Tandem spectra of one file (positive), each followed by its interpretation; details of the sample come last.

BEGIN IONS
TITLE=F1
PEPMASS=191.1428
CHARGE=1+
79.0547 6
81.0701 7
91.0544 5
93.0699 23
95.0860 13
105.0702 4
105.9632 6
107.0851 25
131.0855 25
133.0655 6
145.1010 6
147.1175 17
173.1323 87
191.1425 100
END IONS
Ion formula C13H19O+; adduct and structure open. Retention 8.2 min.
Annotated peaks: 79.0547: C6H7+; 81.0701: C6H9+; 91.0544: C7H7+; 93.0699: C7H9+ (loss of C6H10O); 95.0860: C7H11+ (loss of C6H8O); 105.0702: C8H9+ (loss of C5H10O); 107.0851: C8H11+ (loss of C5H8O); 131.0855: C10H11+ (loss of C3H8O); 133.0655: C9H9O+ (loss of C4H10); 145.1010: C11H13+ (loss of C2H6O); 147.1175: C11H15+ (loss of C2H4O); 173.1323: C13H17+ (loss of H2O); 191.1425: precursor

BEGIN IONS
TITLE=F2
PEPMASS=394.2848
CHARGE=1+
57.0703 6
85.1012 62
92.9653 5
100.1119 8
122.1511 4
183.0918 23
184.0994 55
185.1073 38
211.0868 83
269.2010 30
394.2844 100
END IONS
Ion C25H36N3O+, likely [M+H]+ of C25H35N3O; structure open. Retention 7.4 min.
Annotated peaks: 57.0703: C4H9+; 85.1012: C6H13+; 100.1119: C6H14N+; 183.0918: C12H11N2+; 184.0994: C12H12N2+•; 185.1073: C12H13N2+; 211.0868: C13H11N2O+; 269.2010: C18H25N2+; 394.2844: precursor

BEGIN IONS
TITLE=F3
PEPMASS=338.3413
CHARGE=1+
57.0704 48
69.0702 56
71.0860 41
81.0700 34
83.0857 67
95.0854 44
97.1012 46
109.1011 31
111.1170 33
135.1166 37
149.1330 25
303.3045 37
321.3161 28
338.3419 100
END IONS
Lipid FA 22:1 amide (C22H43NO, [M+H]+), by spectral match. Retention 7.7 min.
Annotated peaks: 57.0704: C4H9+; 69.0702: C5H9+; 71.0860: C5H11+; 81.0700: C6H9+; 83.0857: C6H11+; 95.0854: C7H11+; 97.1012: C7H13+; 109.1011: C8H13+; 111.1170: C8H15+; 135.1166: C10H15+; 149.1330: C11H17+; 303.3045: C22H39+ (loss of H2O + NH3); 321.3161: C22H41O+ (loss of NH3); 338.3419: precursor

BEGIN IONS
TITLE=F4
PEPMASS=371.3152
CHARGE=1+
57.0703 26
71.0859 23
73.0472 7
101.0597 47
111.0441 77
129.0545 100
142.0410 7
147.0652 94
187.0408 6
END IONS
C22H42O4, seen as [M+H]+. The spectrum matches Di(2-ethylhexyl) adipate, CCCCC(CC)COC(=O)CCCCC(=O)OCC(CC)CCCC (MSI level 2). Retention 9.1 min.
Annotated peaks: 57.0703: C4H9+; 71.0859: C5H11+; 101.0597: C5H9O2+; 111.0441: C6H7O2+; 129.0545: C6H9O3+; 147.0652: C6H11O4+

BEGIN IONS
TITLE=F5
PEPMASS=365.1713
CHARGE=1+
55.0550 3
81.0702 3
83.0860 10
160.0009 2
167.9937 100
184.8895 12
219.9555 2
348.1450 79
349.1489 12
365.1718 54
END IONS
Formula only (level 4): C19H28N2OS2, [M+H]+. Retention 6.8 min.
Annotated peaks: 83.0860: C6H11+; 167.9937: C7H6NS2+; 348.1450: C19H26NOS2+ (loss of NH3); 365.1718: precursor

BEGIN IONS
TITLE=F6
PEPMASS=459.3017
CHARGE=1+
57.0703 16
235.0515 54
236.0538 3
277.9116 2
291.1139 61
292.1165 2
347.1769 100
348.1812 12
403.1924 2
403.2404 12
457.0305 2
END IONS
Ion C28H44O3P+, likely [M+H]+ of C28H43O3P; structure open. Likely class: Benzene and substituted derivatives. Retention 9.1 min.
Ranked candidates for C28H43O3P [M+H]+: bis(2,4-ditert-butylphenyl) hydrogen phosphite, CC(C)(C)c1ccc(OP(O)Oc2ccc(C(C)(C)C)cc2C(C)(C)C)c(C(C)(C)C)c1, p=49%; bis(3,5-ditert-butylphenyl) hydrogen phosphite, CC(C)(C)c1cc(OP(O)Oc2cc(C(C)(C)C)cc(C(C)(C)C)c2)cc(C(C)(C)C)c1, p=3%; bis(3,4-ditert-butylphenyl) hydrogen phosphite, CC(C)(C)c1ccc(OP(O)Oc2ccc(C(C)(C)C)c(C(C)(C)C)c2)cc1C(C)(C)C, p=3%; something else, p=45%
Annotated peaks: 57.0703: C4H9+; 235.0515: C12H12O3P+; 291.1139: C16H20O3P+; 347.1769: C20H28O3P+; 403.2404: C24H36O3P+ (loss of C4H8)

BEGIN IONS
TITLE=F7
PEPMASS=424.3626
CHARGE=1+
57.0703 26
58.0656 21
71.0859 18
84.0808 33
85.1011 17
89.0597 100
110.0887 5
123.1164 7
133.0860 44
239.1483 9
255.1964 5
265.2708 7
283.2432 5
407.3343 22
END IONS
Ion formula C22H50NO6+; adduct and structure open. Retention 7.1 min.
Annotated peaks: 57.0703: C4H9+; 71.0859: C5H11+; 85.1011: C6H13+; 123.1164: C9H15+; 239.1483: C10H23O6+

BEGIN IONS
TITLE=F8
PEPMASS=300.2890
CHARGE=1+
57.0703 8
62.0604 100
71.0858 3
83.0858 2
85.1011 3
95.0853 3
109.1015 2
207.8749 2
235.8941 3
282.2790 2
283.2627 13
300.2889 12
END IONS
[M+H]+, C18H37NO2, CCCCCCCCCCCCCCCC(=O)NCCO, Palmitoylethanolamide [level 2] The spectrum does not place double bonds or branches. Retention 7.2 min.
Annotated peaks: 57.0703: C4H9+; 62.0604: C2H8NO+; 71.0858: C5H11+; 83.0858: C6H11+; 85.1011: C6H13+; 95.0853: C7H11+; 109.1015: C8H13+; 282.2790: C18H36NO+ (loss of H2O); 283.2627: C18H35O2+ (loss of NH3); 300.2889: precursor

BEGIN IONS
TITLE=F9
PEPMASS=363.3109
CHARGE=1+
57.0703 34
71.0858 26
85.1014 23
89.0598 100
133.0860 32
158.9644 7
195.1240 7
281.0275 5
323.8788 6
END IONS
Formula C20H42O5, ion [M+H]+. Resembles 3,6,9,12-Tetraoxatetracosan-1-ol (CCCCCCCCCCCCOCCOCCOCCOCCO) but not peak for peak; possibly an isomer. Chain, branch and double-bond positions are not determined. Retention 7.2 min.
Annotated peaks: 57.0703: C4H9+; 71.0858: C5H11+; 85.1014: C6H13+

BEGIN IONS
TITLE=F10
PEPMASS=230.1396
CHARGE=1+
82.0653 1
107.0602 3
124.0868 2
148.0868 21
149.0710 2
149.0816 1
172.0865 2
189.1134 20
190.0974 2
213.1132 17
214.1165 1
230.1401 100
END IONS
Ion formula C12H16N5+; adduct and structure open. Likely class: Diazines. Retention 11.8 min.
Annotated peaks: 82.0653: C5H8N+; 107.0602: C6H7N2+; 124.0868: C6H10N3+; 148.0868: C8H10N3+ (loss of C4H6N2); 149.0816: C7H9N4+ (loss of C5H7N); 172.0865: C10H10N3+ (loss of C2H6N2); 189.1134: C10H13N4+ (loss of C2H3N); 213.1132: C12H13N4+ (loss of NH3); 230.1401: precursor

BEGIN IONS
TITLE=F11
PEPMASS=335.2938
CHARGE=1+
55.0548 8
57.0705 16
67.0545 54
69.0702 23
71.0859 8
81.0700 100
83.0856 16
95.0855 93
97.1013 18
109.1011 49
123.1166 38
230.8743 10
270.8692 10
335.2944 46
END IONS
Ion formula C22H39O2+; adduct and structure open. Retention 7.5 min.
Annotated peaks: 55.0548: C4H7+; 57.0705: C4H9+; 67.0545: C5H7+; 69.0702: C5H9+; 71.0859: C5H11+; 81.0700: C6H9+; 83.0856: C6H11+; 95.0855: C7H11+; 97.1013: C7H13+; 109.1011: C8H13+; 123.1166: C9H15+; 335.2944: precursor

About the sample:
MS platform: Q Exactive
Study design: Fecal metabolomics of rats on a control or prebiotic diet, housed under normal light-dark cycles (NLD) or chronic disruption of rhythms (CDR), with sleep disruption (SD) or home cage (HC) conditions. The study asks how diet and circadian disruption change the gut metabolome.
Run type: blank
Dataset: ONR Primary - Rat - fecal
MassIVE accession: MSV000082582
